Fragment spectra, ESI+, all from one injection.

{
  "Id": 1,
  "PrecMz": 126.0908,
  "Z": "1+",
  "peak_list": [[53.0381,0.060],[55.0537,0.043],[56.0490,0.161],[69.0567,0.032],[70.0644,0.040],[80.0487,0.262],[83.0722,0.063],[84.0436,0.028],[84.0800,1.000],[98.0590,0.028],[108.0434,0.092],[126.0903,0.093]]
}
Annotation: The ion is C7H12NO+. Retention time: 100 s.
Peak assignments: 53.0381 C4H5+ (loss of C3H7NO) | 55.0537 C4H7+ (loss of C3H5NO) | 56.0490 C3H6N+ (loss of C4H6O) | 80.0487 C5H6N+ (loss of C2H6O) | 84.0800 C5H10N+ (loss of C2H2O) | 126.0903 C7H12NO+ precursor

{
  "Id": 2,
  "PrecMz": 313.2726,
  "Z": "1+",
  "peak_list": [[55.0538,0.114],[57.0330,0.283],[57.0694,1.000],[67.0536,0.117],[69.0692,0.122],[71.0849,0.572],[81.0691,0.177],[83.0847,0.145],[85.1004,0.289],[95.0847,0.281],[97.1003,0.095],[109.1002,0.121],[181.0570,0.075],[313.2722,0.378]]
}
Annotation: The ion is C19H37O3+. Class: Glycerolipids. Retention time: 105 s.
Peak assignments: 55.0538 C4H7+ | 57.0330 C3H5O+ | 57.0694 C4H9+ | 67.0536 C5H7+ | 69.0692 C5H9+ | 71.0849 C5H11+ | 81.0691 C6H9+ | 83.0847 C6H11+ | 85.1004 C6H13+ | 95.0847 C7H11+ | 97.1003 C7H13+ | 109.1002 C8H13+ | 313.2722 C19H37O3+ precursor

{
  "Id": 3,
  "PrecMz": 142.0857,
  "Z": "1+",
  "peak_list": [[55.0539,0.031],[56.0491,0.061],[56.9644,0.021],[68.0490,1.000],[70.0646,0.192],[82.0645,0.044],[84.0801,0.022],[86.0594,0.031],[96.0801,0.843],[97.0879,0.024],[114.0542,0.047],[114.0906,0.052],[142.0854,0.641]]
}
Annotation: The ion is C7H12NO2+. Class: Carboxylic acids and derivatives. Possibly formed in the source. Retention time: 106 s.
Peak assignments: 56.0491 C3H6N+ (loss of C4H6O2) | 68.0490 C4H6N+ (loss of C3H6O2) | 70.0646 C4H8N+ (loss of C3H4O2) | 82.0645 C5H8N+ (loss of C2H4O2) | 96.0801 C6H10N+ (loss of CH2O2) | 114.0542 C5H8NO2+ (loss of C2H4) | 114.0906 C6H12NO+ (loss of CO) | 142.0854 C7H12NO2+ precursor

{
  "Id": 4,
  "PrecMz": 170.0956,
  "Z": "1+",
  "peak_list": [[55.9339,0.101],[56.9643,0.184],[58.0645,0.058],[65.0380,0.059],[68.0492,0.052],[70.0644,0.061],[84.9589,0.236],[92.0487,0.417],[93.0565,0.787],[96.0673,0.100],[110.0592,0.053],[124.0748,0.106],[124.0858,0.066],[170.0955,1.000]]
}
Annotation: The ion is C12H12N+. Retention time: 87 s.
Peak assignments: 65.0380 C5H5+ | 68.0492 C4H6N+ | 70.0644 C4H8N+ | 92.0487 C6H6N+ (loss of C6H6) | 93.0565 C6H7N+• | 170.0955 C12H12N+ precursor

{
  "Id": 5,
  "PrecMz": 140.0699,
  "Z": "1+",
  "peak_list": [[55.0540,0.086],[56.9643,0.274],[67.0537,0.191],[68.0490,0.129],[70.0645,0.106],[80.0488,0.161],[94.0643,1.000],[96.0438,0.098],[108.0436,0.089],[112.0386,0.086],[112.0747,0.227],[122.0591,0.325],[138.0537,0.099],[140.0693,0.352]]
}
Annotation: The ion is C7H10NO2+. Retention time: 81 s.
Peak assignments: 55.0540 C4H7+ (loss of C3H3NO2) | 67.0537 C5H7+ (loss of C2H3NO2) | 68.0490 C4H6N+ (loss of C3H4O2) | 70.0645 C4H8N+ (loss of C3H2O2) | 80.0488 C5H6N+ (loss of C2H4O2) | 94.0643 C6H8N+ (loss of CH2O2) | 96.0438 C5H6NO+ (loss of C2H4O) | 108.0436 C6H6NO+ (loss of CH4O) | 112.0386 C5H6NO2+ (loss of C2H4) | 112.0747 C6H10NO+ (loss of CO) | 122.0591 C7H8NO+ (loss of H2O) | 140.0693 C7H10NO2+ precursor
Candidates, with the chance of each: deferiprone, Cc1c(O)c(=O)ccn1C as [M+H]+: 7% | 5-(hydroxymethyl)-1-methylpyrrole-2-carbaldehyde, Cn1c(C=O)ccc1CO as [M+H]+: 6% | 1,4-dimethylpyridin-1-ium-2,3-diol, Cc1cc[n+](C)c(O)c1O as [M+H]+: 3% | not listed: 84%

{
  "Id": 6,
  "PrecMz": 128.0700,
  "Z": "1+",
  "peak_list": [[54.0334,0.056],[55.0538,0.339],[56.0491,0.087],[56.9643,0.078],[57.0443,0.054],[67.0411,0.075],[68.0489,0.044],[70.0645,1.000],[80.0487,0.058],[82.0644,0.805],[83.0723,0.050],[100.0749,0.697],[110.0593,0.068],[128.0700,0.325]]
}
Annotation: The ion is C6H10NO2+. Retention time: 105 s.
Peak assignments: 54.0334 C3H4N+ (loss of C3H6O2) | 55.0538 C4H7+ (loss of C2H3NO2) | 56.0491 C3H6N+ (loss of C3H4O2) | 68.0489 C4H6N+ (loss of C2H4O2) | 70.0645 C4H8N+ (loss of C2H2O2) | 80.0487 C5H6N+ (loss of CH4O2) | 82.0644 C5H8N+ (loss of CH2O2) | 100.0749 C5H10NO+ (loss of CO) | 110.0593 C6H8NO+ (loss of H2O) | 128.0700 C6H10NO2+ precursor

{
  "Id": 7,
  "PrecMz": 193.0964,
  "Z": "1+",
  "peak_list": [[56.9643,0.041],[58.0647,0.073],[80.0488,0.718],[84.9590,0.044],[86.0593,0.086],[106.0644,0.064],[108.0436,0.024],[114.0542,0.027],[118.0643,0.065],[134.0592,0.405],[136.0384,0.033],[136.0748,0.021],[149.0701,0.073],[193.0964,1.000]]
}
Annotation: [M+H]+ of 3-Hydroxycotinine (C10H12N2O2); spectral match. CN1C(=O)C(O)CC1c1cccnc1. (Pyridines and derivatives). Retention time: 108 s.
Peak assignments: 58.0647 C3H8N+ | 80.0488 C5H6N+ from *c1cccnc1 | 86.0593 C4H8NO+ | 106.0644 C7H8N+ (loss of C3H5NO2) | 108.0436 C6H6NO+ (loss of C4H7NO) | 114.0542 C5H8NO2+ from *C1CC(O)C(=O)N1C | 118.0643 C8H8N+ (loss of C2H5NO2) | 134.0592 C8H8NO+ (loss of C2H5NO) | 136.0384 C7H6NO2+ (loss of C3H7N) | 136.0748 C8H10NO+ (loss of C2H3NO) | 149.0701 C8H9N2O+ (loss of C2H4O) | 193.0964 C10H13N2O2+ precursor

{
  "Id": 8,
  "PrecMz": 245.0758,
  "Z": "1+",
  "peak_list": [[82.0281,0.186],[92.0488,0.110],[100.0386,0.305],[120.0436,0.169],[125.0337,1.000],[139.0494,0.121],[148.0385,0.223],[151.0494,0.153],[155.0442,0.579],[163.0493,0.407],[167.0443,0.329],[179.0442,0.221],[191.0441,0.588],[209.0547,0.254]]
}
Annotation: Pseudouridine, C9H12N2O6, [M+H]+, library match (level 2). SMILES O=c1[nH]cc(C2OC(CO)C(O)C2O)c(=O)[nH]1. Class: Nucleoside and nucleotide analogues. Retention time: 103 s.
Peak assignments: 82.0281 C4H4NO+ | 92.0488 C6H6N+ | 120.0436 C7H6NO+ | 125.0337 C5H5N2O2+ | 139.0494 C6H7N2O2+ | 148.0385 C8H6NO2+ (loss of CH7NO4) | 151.0494 C7H7N2O2+ (loss of C2H6O4) | 155.0442 C6H7N2O3+ (loss of C3H6O3) | 163.0493 C8H7N2O2+ (loss of CH6O4) | 167.0443 C7H7N2O3+ (loss of C2H6O3) | 179.0442 C8H7N2O3+ (loss of CH6O3) | 191.0441 C9H7N2O3+ (loss of 3 H2O)

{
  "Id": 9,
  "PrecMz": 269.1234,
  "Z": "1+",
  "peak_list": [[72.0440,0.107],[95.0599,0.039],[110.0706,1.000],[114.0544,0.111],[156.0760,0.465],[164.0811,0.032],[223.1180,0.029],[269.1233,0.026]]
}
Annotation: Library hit: N-Acetyl-L-carnosine; C11H16N4O4; [M+H]+; CC(=O)NCCC(=O)NC(Cc1cnc[nH]1)C(=O)O. Belongs to Peptidomimetics. Retention time: 101 s.
Peak assignments: 72.0440 C3H6NO+ | 95.0599 C5H7N2+ | 110.0706 C5H8N3+ histidine immonium | 114.0544 C5H8NO2+ from *C(=O)CCNC(C)=O | 156.0760 C6H10N3O2+ from *NC(Cc1cnc[nH]1)C(=O)O | 164.0811 C8H10N3O+ | 223.1180 C10H15N4O2+ (loss of CH2O2) | 269.1233 C11H17N4O4+ precursor

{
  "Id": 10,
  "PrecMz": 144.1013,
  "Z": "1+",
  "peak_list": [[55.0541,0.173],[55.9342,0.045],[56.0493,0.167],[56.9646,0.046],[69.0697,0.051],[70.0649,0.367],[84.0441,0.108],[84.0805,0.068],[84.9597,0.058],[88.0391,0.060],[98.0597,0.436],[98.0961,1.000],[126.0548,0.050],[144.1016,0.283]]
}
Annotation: The ion is C7H14NO2+. Retention time: 113 s.
Peak assignments: 55.0541 C4H7+ (loss of C3H7NO2) | 56.0493 C3H6N+ (loss of C4H8O2) | 69.0697 C5H9+ (loss of C2H5NO2) | 70.0649 C4H8N+ (loss of C3H6O2) | 84.0441 C4H6NO+ (loss of C3H8O) | 84.0805 C5H10N+ (loss of C2H4O2) | 88.0391 C3H6NO2+ (loss of C4H8) | 98.0597 C5H8NO+ (loss of C2H6O) | 98.0961 C6H12N+ (loss of CH2O2) | 144.1016 C7H14NO2+ precursor

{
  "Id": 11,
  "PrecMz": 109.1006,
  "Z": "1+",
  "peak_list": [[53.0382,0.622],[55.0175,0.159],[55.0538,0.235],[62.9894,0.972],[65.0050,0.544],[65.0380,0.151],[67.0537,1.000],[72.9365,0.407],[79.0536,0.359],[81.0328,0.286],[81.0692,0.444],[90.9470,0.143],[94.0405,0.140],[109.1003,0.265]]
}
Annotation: The ion is C8H13+. Possibly formed in the source. Retention time: 87 s.
Peak assignments: 53.0382 C4H5+ (loss of C4H8) | 55.0538 C4H7+ (loss of C4H6) | 65.0380 C5H5+ (loss of C3H8) | 67.0537 C5H7+ (loss of C3H6) | 79.0536 C6H7+ (loss of C2H6) | 81.0692 C6H9+ (loss of C2H4) | 109.1003 C8H13+ precursor

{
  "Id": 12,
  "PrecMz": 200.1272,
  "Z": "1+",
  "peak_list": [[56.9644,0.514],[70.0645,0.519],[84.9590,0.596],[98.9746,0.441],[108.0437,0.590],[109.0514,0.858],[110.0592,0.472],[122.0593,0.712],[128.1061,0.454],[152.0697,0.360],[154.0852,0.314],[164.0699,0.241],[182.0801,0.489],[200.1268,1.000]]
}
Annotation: The ion is C10H18NO3+. Retention time: 85 s.
Peak assignments: 70.0645 C4H8N+ | 108.0437 C6H6NO+ (loss of C4H12O2) | 109.0514 C6H7NO+• | 110.0592 C6H8NO+ (loss of C4H10O2) | 122.0593 C7H8NO+ (loss of C3H10O2) | 128.1061 C7H14NO+ (loss of C3H4O2) | 152.0697 C8H10NO2+ (loss of C2H8O) | 154.0852 C8H12NO2+ (loss of C2H6O) | 200.1268 C10H18NO3+ precursor

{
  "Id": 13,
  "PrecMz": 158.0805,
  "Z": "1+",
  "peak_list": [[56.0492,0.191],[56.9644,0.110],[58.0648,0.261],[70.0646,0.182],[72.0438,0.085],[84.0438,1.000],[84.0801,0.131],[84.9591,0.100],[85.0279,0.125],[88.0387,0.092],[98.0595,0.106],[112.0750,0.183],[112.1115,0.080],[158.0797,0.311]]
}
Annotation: Ion C7H12NO3+, likely [M+H]+ of C7H11NO3; structure open. Retention time: 105 s.
Peak assignments: 56.0492 C3H6N+ | 58.0648 C3H8N+ | 70.0646 C4H8N+ (loss of C3H4O3) | 72.0438 C3H6NO+ (loss of C4H6O2) | 84.0438 C4H6NO+ (loss of C3H6O2) | 84.0801 C5H10N+ (loss of C2H2O3) | 85.0279 C4H5O2+ (loss of C3H7NO) | 88.0387 C3H6NO2+ (loss of C4H6O) | 98.0595 C5H8NO+ (loss of C2H4O2) | 112.0750 C6H10NO+ (loss of CH2O2) | 158.0797 C7H12NO3+ precursor

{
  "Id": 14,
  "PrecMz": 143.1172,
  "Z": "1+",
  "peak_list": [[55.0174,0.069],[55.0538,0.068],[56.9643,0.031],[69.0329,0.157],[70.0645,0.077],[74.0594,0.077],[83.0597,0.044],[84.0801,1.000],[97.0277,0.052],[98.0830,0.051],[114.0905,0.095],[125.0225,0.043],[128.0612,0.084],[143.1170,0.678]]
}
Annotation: The ion is C7H15N2O+. Retention time: 93 s.
Peak assignments: 55.0174 C3H3O+ (loss of C4H12N2) | 55.0538 C4H7+ (loss of C3H8N2O) | 69.0329 C4H5O+ (loss of C3H10N2) | 70.0645 C4H8N+ (loss of C3H7NO) | 74.0594 C3H8NO+ (loss of C4H7N) | 83.0597 C4H7N2+ (loss of C3H8O) | 84.0801 C5H10N+ (loss of C2H5NO) | 114.0905 C6H12NO+ (loss of CH3N) | 143.1170 C7H15N2O+ precursor

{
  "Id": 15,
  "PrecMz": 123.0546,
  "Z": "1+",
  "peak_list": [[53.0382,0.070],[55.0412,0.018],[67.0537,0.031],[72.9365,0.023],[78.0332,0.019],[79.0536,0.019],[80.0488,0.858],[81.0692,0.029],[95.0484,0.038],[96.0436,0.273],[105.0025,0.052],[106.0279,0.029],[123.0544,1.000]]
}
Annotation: Level 2: Nicotinamide | C6H6N2O | [M+H]+ | NC(=O)c1cccnc1 Alternative with the same formula: Isonicotinamide (NC(=O)c1ccncc1). Belongs to Pyridines and derivatives. Retention time: 86 s.
Peak assignments: 53.0382 C4H5+ (loss of C2H2N2O) | 78.0332 C5H4N+ (loss of CH3NO) | 80.0488 C5H6N+ (loss of HNCO) | 96.0436 C5H6NO+ (loss of HCN) | 106.0279 C6H4NO+ (loss of NH3) | 123.0544 C6H7N2O+ precursor

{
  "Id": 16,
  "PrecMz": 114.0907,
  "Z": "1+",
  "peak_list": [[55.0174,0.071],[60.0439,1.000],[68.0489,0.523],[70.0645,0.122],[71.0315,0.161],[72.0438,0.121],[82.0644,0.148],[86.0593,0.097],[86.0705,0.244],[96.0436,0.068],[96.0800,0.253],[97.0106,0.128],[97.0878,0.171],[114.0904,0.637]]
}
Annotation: The ion is C6H12NO+. Retention time: 103 s.
Peak assignments: 55.0174 C3H3O+ (loss of C3H9N) | 60.0439 C2H6NO+ (loss of C4H6) | 68.0489 C4H6N+ (loss of C2H6O) | 70.0645 C4H8N+ (loss of C2H4O) | 72.0438 C3H6NO+ (loss of C3H6) | 82.0644 C5H8N+ (loss of CH4O) | 86.0593 C4H8NO+ (loss of C2H4) | 96.0800 C6H10N+ (loss of H2O) | 114.0904 C6H12NO+ precursor

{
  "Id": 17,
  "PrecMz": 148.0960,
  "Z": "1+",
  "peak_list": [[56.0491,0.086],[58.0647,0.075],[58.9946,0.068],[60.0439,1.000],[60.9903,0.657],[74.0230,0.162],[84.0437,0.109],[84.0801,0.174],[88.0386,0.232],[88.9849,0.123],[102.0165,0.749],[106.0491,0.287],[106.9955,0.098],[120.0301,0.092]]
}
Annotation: The ion is C6H14NO3+. Class: Carboxylic acids and derivatives. Retention time: 87 s.
Peak assignments: 56.0491 C3H6N+ (loss of C3H8O3) | 58.0647 C3H8N+ (loss of C3H6O3) | 60.0439 C2H6NO+ (loss of C4H8O2) | 74.0230 C2H4NO2+ (loss of C4H10O) | 84.0437 C4H6NO+ (loss of C2H8O2) | 84.0801 C5H10N+ (loss of CH2O2 + H2O) | 88.0386 C3H6NO2+ (loss of C3H8O) | 106.0491 C3H8NO3+ (loss of C3H6)

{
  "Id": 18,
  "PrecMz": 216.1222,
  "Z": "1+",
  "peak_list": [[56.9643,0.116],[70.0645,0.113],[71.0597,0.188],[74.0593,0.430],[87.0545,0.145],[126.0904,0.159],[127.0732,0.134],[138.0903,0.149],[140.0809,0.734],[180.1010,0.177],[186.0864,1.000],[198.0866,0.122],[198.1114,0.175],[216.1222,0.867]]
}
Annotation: The ion is C10H18NO4+. Retention time: 94 s.
Peak assignments: 70.0645 C4H8N+ | 74.0593 C3H8NO+ | 126.0904 C7H12NO+ (loss of C3H6O3) | 138.0903 C8H12NO+ (loss of C2H6O3) | 180.1010 C10H14NO2+ (loss of 2 H2O) | 198.0866 C10H14O4+• | 198.1114 C10H16NO3+ (loss of H2O) | 216.1222 C10H18NO4+ precursor

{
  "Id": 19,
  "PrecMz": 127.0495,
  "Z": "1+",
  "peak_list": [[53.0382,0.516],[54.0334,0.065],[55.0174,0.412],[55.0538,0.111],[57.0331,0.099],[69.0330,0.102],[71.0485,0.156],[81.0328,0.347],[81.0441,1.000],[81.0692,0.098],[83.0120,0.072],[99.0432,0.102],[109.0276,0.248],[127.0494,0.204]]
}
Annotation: The ion is C5H7N2O2+. Retention time: 86 s.
Peak assignments: 53.0382 C4H5+ (loss of CH2N2O2) | 54.0334 C3H4N+ (loss of C2H3NO2) | 55.0174 C3H3O+ (loss of C2H4N2O) | 55.0538 C4H7+ (loss of CN2O2) | 57.0331 C3H5O+ (loss of C2H2N2O) | 69.0330 C4H5O+ (loss of CH2N2O) | 71.0485 C4H7O+ (loss of CN2O) | 81.0441 C4H5N2+ (loss of CH2O2) | 83.0120 C4H3O2+ (loss of CH4N2) | 127.0494 C5H7N2O2+ precursor

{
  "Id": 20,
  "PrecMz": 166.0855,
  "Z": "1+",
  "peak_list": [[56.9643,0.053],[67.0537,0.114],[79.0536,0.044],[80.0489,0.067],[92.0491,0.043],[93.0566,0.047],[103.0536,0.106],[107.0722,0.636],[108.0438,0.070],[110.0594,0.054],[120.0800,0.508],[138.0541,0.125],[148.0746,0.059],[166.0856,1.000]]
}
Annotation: Ion C9H12NO2+, likely [M+H]+ of C9H11NO2; structure open. Retention time: 95 s.
Peak assignments: 67.0537 C5H7+ (loss of C4H5NO2) | 79.0536 C6H7+ (loss of C3H5NO2) | 80.0489 C5H6N+ (loss of C4H6O2) | 92.0491 C6H6N+ (loss of C3H6O2) | 103.0536 C8H7+ (loss of CH5NO2) | 107.0722 C7H9N+• | 108.0438 C6H6NO+ (loss of C3H6O) | 110.0594 C6H8NO+ (loss of C3H4O) | 120.0800 C8H10N+ (loss of CH2O2) | 138.0541 C7H8NO2+ (loss of C2H4) | 148.0746 C9H10NO+ (loss of H2O) | 166.0856 C9H12NO2+ precursor
Candidates for C9H11NO2 [M+H]+, with the chance of each: 3-(1H-azepin-2-yl)propanoic acid, O=C(O)CCC1=CC=CC=CN1: 6% | 4,5-bis(ethenyl)-2,3-dihydro-1H-pyrrole-2-carboxylic acid, C=CC1=C(C=C)NC(C(=O)O)C1: 4% | (4-amino-3a,7a-dihydro-1-benzofuran-2-yl)methanol, NC1=CC=CC2OC(CO)=CC12: 3% | not listed: 87%

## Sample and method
Sample origin: Homo sapiens
Instrument: Orbitrap Fusion Lumos
Study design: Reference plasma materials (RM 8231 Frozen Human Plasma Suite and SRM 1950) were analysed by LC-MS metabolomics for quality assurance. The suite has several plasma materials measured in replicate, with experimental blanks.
Material: plasma (NIST RM 8231 suite)
Method: C18 HSS T3, positive mode
Group: suite 2 material B
Extract: cold ethanol protein precipitation
Study: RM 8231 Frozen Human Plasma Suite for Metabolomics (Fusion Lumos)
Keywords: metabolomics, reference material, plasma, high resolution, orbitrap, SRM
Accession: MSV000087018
